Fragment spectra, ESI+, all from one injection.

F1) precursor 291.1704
**w (up to 5%)** 164.107 / 245.164
**m (5 to 30%)** 98.097 [C6H12N+] / 120.081 [C8H10N+] / 291.170 [C16H23N2O3+ precursor]
**s (over 30%)** 146.096 [C10H12N+] / 192.102 [C11H14NO2+]
-> Ion C16H23N2O3+, likely [M+H]+ of C16H22N2O3; structure open. Confidence 0.89. RT = 3.3 min

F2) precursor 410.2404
**w (up to 5%)** 83.061 / 86.097 / 93.045 / 121.040 / 156.077 / 178.134 / 297.156 [C13H21N4O4+]
**m (5 to 30%)** 223.155 [C11H19N4O+] / 233.140 [C12H17N4O+] / 251.150 [C12H19N4O2+] / 261.135 [C13H17N4O2+] / 269.161 [C12H21N4O3+] / 392.229 [C19H30N5O4+]
**s (over 30%)** 110.072 [C5H8N3+] / 279.145 [C13H19N4O3+] / 410.239 [C19H32N5O5+ precursor]
-> Ion C19H32N5O5+, likely [M+H]+ of C19H31N5O5; structure open. Class: Polypeptides. Confidence 0.94. RT = 3.4 min

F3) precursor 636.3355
**w (up to 5%)** 86.097 [C5H12N+] / 171.076 / 173.092 / 183.076 / 238.118
**m (5 to 30%)** 226.155 [C11H20N3O2+] / 254.150 [C12H20N3O3+] / 266.113 [C12H16N3O4+] / 365.182 / 394.208 / 422.203 [C19H28N5O6+] / 468.282 [C22H38N5O6+]
**s (over 30%)** 127.087 [C6H11N2O+] / 155.081 [C7H11N2O2+] / 169.133 [C9H17N2O+] / 215.139 [C10H19N2O3+] / 272.160 [C12H22N3O4+] / 337.187
-> Ion C29H46N7O9+, likely [M+H]+ of C29H45N7O9; structure open. Class: Polypeptides. Confidence 0.96. RT = 3.4 min.
Structure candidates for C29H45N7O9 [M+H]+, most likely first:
CC(C)C(NC(=O)C1CCCN1C(=O)CNC(=O)C(NC(=O)C1CCCN1C(=O)CNC(=O)C1CCC(=O)N1)C(C)C)C(=O)O (in silico) 0.15
something else 0.85

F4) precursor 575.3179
**w (up to 5%)** 166.086 [C9H12NO2+] / 211.144 [C11H19N2O2+] / 214.118 [C9H16N3O3+] / 217.133 / 238.155 / 256.166 / 285.192 / 313.187 [C14H25N4O4+]
**m (5 to 30%)** 86.097 [C5H12N+] / 120.081 [C8H10N+] / 129.102 [C6H13N2O+] / 157.097 [C7H13N2O2+] / 419.229 [C21H31N4O5+] / 575.321 [C28H43N6O7+ precursor]
**s (over 30%)** 127.087 [C6H11N2O+] / 155.081 [C7H11N2O2+] / 263.139 [C14H19N2O3+] / 320.160 [C16H22N3O4+]
-> Ion C28H43N6O7+, likely [M+H]+ of C28H42N6O7; structure open. Class: Polypeptides. Confidence 0.99. RT = 3.5 min.
Structure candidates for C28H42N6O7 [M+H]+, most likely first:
CC(C)C(NC(=O)CN)C(=O)NC(C(=O)NCC(=O)N1CCCC1C(=O)NC(Cc1ccccc1)C(=O)O)C(C)C (in silico) 0.13
CC(C)C(N)C(=O)NCC(=O)NC(C(=O)NCC(=O)N1CCCC1C(=O)NC(Cc1ccccc1)C(=O)O)C(C)C (in silico) 0.04
something else 0.83

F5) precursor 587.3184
**w (up to 5%)** 166.086 [C9H12NO2+] / 222.160 [C12H20N3O+] / 240.171 [C12H22N3O2+] / 303.133 / 569.308
**m (5 to 30%)** 86.097 [C5H12N+] / 120.081 [C8H10N+] / 183.149 [C10H19N2O+] / 212.103 [C9H14N3O3+] / 250.155 [C13H20N3O2+] / 268.165 [C13H22N3O3+] / 297.192 / 325.187 [C15H25N4O4+]
**s (over 30%)** 127.087 [C6H11N2O+] / 155.081 [C7H11N2O2+] / 263.139 [C14H19N2O3+] / 320.160 [C16H22N3O4+] / 587.319 [C29H43N6O7+ precursor]
-> Ion C29H43N6O7+, likely [M+H]+ of C29H42N6O7; structure open. Class: Polypeptides. Confidence 0.99. RT = 3.5 min.
Structure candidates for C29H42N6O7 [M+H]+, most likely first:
CC(C)CC(NC(=O)C1CCCN1C(=O)CN)C(=O)NCC(=O)N1CCCC1C(=O)NC(Cc1ccccc1)C(=O)O (in silico) 0.12
something else 0.88

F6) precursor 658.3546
**m (5 to 30%)** 86.097 [C5H12N+] / 120.081 [C8H10N+] / 172.108 [C7H14N3O2+] / 240.170 [C12H22N3O2+] / 268.165 [C13H22N3O3+] / 283.140 / 339.202 / 368.229 / 396.224 [C18H30N5O5+] / 530.297 [C27H40N5O6+] / 658.357 [C32H48N7O8+ precursor]
**s (over 30%)** 127.087 [C6H11N2O+] / 155.081 [C7H11N2O2+] / 183.149 [C10H19N2O+] / 226.119 [C10H16N3O3+] / 263.139 [C14H19N2O3+] / 311.208 / 320.160 [C16H22N3O4+]
-> Ion C32H48N7O8+, likely [M+H]+ of C32H47N7O8; structure open. Class: Polypeptides. Confidence 0.99. RT = 3.5 min

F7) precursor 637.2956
**w (up to 5%)** 166.086 / 189.087 / 217.133 / 268.129 [C12H18N3O4+] / 286.140 / 387.203
**m (5 to 30%)** 86.061 [C4H8NO+] / 86.097 [C5H12N+] / 120.081 [C8H10N+] / 127.087 [C6H11N2O+] / 143.082 [C6H11N2O2+] / 155.081 [C7H11N2O2+] / 171.076 [C7H11N2O3+] / 177.102 [C10H13N2O+] / 279.170 [C15H23N2O3+] / 320.160 [C16H22N3O4+]
**s (over 30%)** 263.139 [C14H19N2O3+] / 433.208 [C21H29N4O6+]
-> Ion C32H41N6O8+, likely [M+H]+ of C32H40N6O8; structure open. Confidence 0.92. RT = 3.6 min.
Structure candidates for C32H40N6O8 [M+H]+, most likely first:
NCC(=O)NC(Cc1ccccc1)C(=O)N1CC(O)CC1C(=O)NCC(=O)N1CCCC1C(=O)NC(Cc1ccccc1)C(=O)O (in silico) 0.16
something else 0.84

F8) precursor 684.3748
**m (5 to 30%)** 86.061 [C4H8NO+] / 86.097 [C5H12N+] / 120.081 [C8H10N+] / 211.144 [C11H19N2O2+] / 240.171 [C12H22N3O2+] / 252.134 [C12H18N3O3+] / 263.139 [C14H19N2O3+] / 268.165 [C13H22N3O3+] / 320.161 / 365.219 / 394.245 / 422.240 [C20H32N5O5+] / 530.298 [C27H40N5O6+]
**s (over 30%)** 127.087 [C6H11N2O+] / 155.082 [C7H11N2O2+] / 183.149 [C10H19N2O+] / 337.223 / 684.372 [C34H50N7O8+ precursor]
-> Ion C34H50N7O8+, likely [M+H]+ of C34H49N7O8; structure open. Class: Polypeptides. Confidence 0.98. RT = 3.6 min.
Structure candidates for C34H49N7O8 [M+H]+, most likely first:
CC(C)CC(NC(=O)C1CCCN1C(=O)CNC(=O)C1CCCN1)C(=O)NCC(=O)N1CCCC1C(=O)NC(Cc1ccccc1)C(=O)O (in silico) 0.06
CCC(C)C(NC(=O)C1CCCN1C(=O)CNC(=O)C1CCCN1)C(=O)NCC(=O)N1CCCC1C(=O)NC(Cc1ccccc1)C(=O)O (in silico) 0.06
something else 0.88

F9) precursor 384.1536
**w (up to 5%)** 219.074 / 220.058
**m (5 to 30%)** 140.032 [C4H7NNaO3+]
**s (over 30%)** 237.085 [C9H14N2NaO4+] / 384.153 [C18H23N3NaO5+ precursor]
-> Ion C18H23N3NaO5+, likely [M+Na]+ of C18H23N3O5; structure open. Confidence 0.98. RT = 3.7 min

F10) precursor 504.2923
**m (5 to 30%)** 84.081 [C5H10N+] / 86.097 [C5H12N+] / 183.149 [C10H19N2O+] / 211.144 [C11H19N2O2+] / 214.107 [C10H16NO4+] / 224.092 [C11H14NO4+] / 232.118 [C10H18NO5+] / 235.144 [C13H19N2O2+] / 245.186 [C12H25N2O3+] / 253.154 [C13H21N2O3+] / 309.181 [C16H25N2O4+] / 342.239 [C17H32N3O4+] / 384.249 [C19H34N3O5+] / 420.249 [C22H34N3O5+] / 468.270 [C23H38N3O7+] / 486.281 [C23H40N3O8+]
**s (over 30%)** 112.076 [C6H10NO+] / 225.160 [C12H21N2O2+]
-> Ion C23H42N3O9+, likely [M+H]+ of C23H41N3O9; structure open. Confidence 0.92. RT = 3.7 min

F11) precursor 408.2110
**w (up to 5%)** 84.045 / 129.111 / 197.128 / 225.123 / 265.155 / 288.200
**m (5 to 30%)** 120.081 [C8H10N+] / 128.107 [C7H14NO+] / 166.086 [C9H12NO2+] / 243.134 [C11H19N2O4+] / 279.170 [C15H23N2O3+]
**s (over 30%)** 86.097 [C5H12N+]
-> Ion C20H30N3O6+, likely [M+H]+ of C20H29N3O6; structure open. Class: Carboxylic acids and derivatives. Confidence 0.98. RT = 3.8 min.
Structure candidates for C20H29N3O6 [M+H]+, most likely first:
CC(C)CC(NC(=O)CCC(N)C(=O)O)C(=O)NC(Cc1ccccc1)C(=O)O (in silico) 0.20
CCC(C)C(NC(=O)CCC(N)C(=O)O)C(=O)NC(Cc1ccccc1)C(=O)O 0.12
something else 0.68

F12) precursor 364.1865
**m (5 to 30%)** 86.097 [C5H12N+] / 100.040 [C4H6NO2+] / 137.107 [C8H13N2+] / 146.060 [C9H8NO+] / 154.086 [C8H12NO2+] / 192.065 [C10H10NO3+] / 199.144 [C10H19N2O2+] / 207.124 / 219.149 [C13H19N2O+] / 235.180 [C14H23N2O+] / 247.144 [C14H19N2O2+] / 265.155 [C14H21N2O3+] / 347.159 [C18H23N2O5+]
**s (over 30%)** 120.081 [C8H10N+] / 166.086 [C9H12NO2+] / 171.113 [C8H15N2O2+] / 171.149 [C9H19N2O+] / 199.108 [C9H15N2O3+]
-> Ion C18H26N3O5+, likely [M+H]+ of C18H25N3O5; structure open. Confidence 0.99. RT = 3.8 min

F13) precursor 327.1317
**w (up to 5%)** 100.040 [C4H6NO2+] / 182.154 / 188.068 / 196.097 [C10H14NO3+] / 196.133 [C11H18NO2+] / 228.159 / 281.185 / 309.122 / 309.183 / 310.201
**m (5 to 30%)** 86.097 [C5H12N+] / 132.102 [C6H14NO2+] / 162.053 [C7H9NNaO2+] / 168.102 [C9H14NO2+]
**s (over 30%)** 180.063 [C7H11NNaO3+] / 327.132 [C16H20N2NaO4+ precursor]
-> Ion C16H20N2NaO4+, likely [M+Na]+ of C16H20N2O4; structure open. Confidence 0.91. RT = 4.0 min

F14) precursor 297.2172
**w (up to 5%)** 86.097 [C5H12N+] / 251.212 [C15H27N2O+]
**m (5 to 30%)** 138.128 [C9H16N+] / 154.159 [C10H20N+] / 297.217 [C16H29N2O3+ precursor]
**s (over 30%)** 200.165 [C11H22NO2+]
-> Ion C16H29N2O3+, likely [M+H]+ of C16H28N2O3; structure open. Class: Carboxylic acids and derivatives. Confidence 0.90. RT = 4.0 min

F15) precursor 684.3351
**w (up to 5%)** 86.097 / 166.086 [C9H12NO2+] / 183.076 / 217.134 [C13H17N2O+] / 229.154 / 302.149
**m (5 to 30%)** 120.081 [C8H10N+] / 169.134 [C9H17N2O+] / 266.113 [C12H16N3O4+] / 365.182 / 394.208 / 422.203 [C19H28N5O6+] / 516.282 [C26H38N5O6+]
**s (over 30%)** 127.087 [C6H11N2O+] / 155.081 [C7H11N2O2+] / 263.139 [C14H19N2O3+] / 320.160 [C16H22N3O4+] / 337.187
-> Ion C33H46N7O9+, likely [M+H]+ of C33H45N7O9; structure open. Class: Carboxylic acids and derivatives. Confidence 0.98. RT = 4.1 min

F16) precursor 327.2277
**w (up to 5%)** 83.086 / 112.076 / 125.133 [C9H17+] / 180.063 / 182.118 / 197.117 / 281.160 / 309.182
**m (5 to 30%)** 86.097 [C5H12N+] / 140.071 [C7H10NO2+] / 168.102 [C9H14NO2+] / 168.138 [C10H18NO+] / 196.097 [C10H14NO3+] / 264.196 [C16H26NO2+] / 281.221 [C16H29N2O2+]
**s (over 30%)** 196.133 [C11H18NO2+] / 310.201 [C17H28NO4+] / 327.228 [C17H31N2O4+ precursor]
-> Ion C17H31N2O4+, likely [M+H]+ of C17H30N2O4; structure open. Class: Carboxylic acids and derivatives. Confidence 0.85. RT = 4.1 min

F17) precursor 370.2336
**w (up to 5%)** 132.102 / 140.071 [C7H10NO2+] / 143.082 [C6H11N2O2+] / 352.224
**m (5 to 30%)** 86.097 [C5H12N+] / 225.196 [C13H25N2O+] / 239.139 [C12H19N2O3+] / 253.191 [C14H25N2O2+]
**s (over 30%)** 98.060 [C5H8NO+] / 126.055 [C6H8NO2+] / 126.128 [C8H16N+] / 211.144 [C11H19N2O2+]
-> Ion C18H32N3O5+, likely [M+H]+ of C18H31N3O5; structure open. Class: Carboxylic acids and derivatives. Confidence 0.74. RT = 4.1 min.
Structure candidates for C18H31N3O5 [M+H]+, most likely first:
CCC(C)C(NC(=O)C1CCCN1C=O)C(=O)NC(CC(C)C)C(=O)O (in silico) 0.06
CCC(C)C(NC(=O)C(NC(=O)C1CCCN1C=O)C(C)CC)C(=O)O (in silico) 0.06
something else 0.88

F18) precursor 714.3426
**w (up to 5%)** 217.134 [C13H17N2O+] / 268.129 / 282.145 / 286.140 / 395.193 / 452.215 [C20H30N5O7+] / 714.349 [C34H48N7O10+ precursor]
**m (5 to 30%)** 86.061 [C4H8NO+] / 86.097 [C5H12N+] / 120.081 [C8H10N+] / 127.087 [C6H11N2O+] / 143.082 [C6H11N2O2+] / 155.082 [C7H11N2O2+] / 171.077 [C7H11N2O3+] / 320.161 / 387.204
**s (over 30%)** 263.139 [C14H19N2O3+] / 433.209
-> Ion C34H48N7O10+, likely [M+H]+ of C34H47N7O10; structure open. Class: Polypeptides. Confidence 0.97. RT = 4.1 min

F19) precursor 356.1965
**w (up to 5%)** 84.045 / 98.060 [C5H8NO+] / 126.055 [C6H8NO2+] / 211.144 / 225.123
**m (5 to 30%)** 86.097 [C5H12N+] / 132.102 [C6H14NO2+] / 197.128 [C10H17N2O2+] / 225.102 [C14H13N2O+] / 356.196 [C20H26N3O3+ precursor]
**s (over 30%)** 243.113 [C14H15N2O2+]
-> Formula only (level 4): C20H25N3O3, [M+H]+. RT = 4.1 min

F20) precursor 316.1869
**w (up to 5%)** 89.035 [C2H5N2O2+] / 98.097 / 103.051 / 118.087 / 126.092 / 171.113 [C8H15N2O2+] / 197.165 / 199.144 [C10H19N2O2+] / 253.154 [C13H21N2O3+] / 299.161
**m (5 to 30%)** 144.102 [C7H14NO2+] / 155.118 [C8H15N2O+] / 157.097 [C7H13N2O2+] / 171.149 [C9H19N2O+] / 225.160 [C12H21N2O2+]
**s (over 30%)** 86.097 [C5H12N+] / 132.102 [C6H14NO2+] / 271.165 [C13H23N2O4+]
-> Tentative composition C14H26N3O5+. Confidence 0.63. RT = 4.2 min

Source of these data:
MS platform: Q Exactive
Run type: medium control
Medium: iron-free medium
Extract: PPL SPE, not acidified
Data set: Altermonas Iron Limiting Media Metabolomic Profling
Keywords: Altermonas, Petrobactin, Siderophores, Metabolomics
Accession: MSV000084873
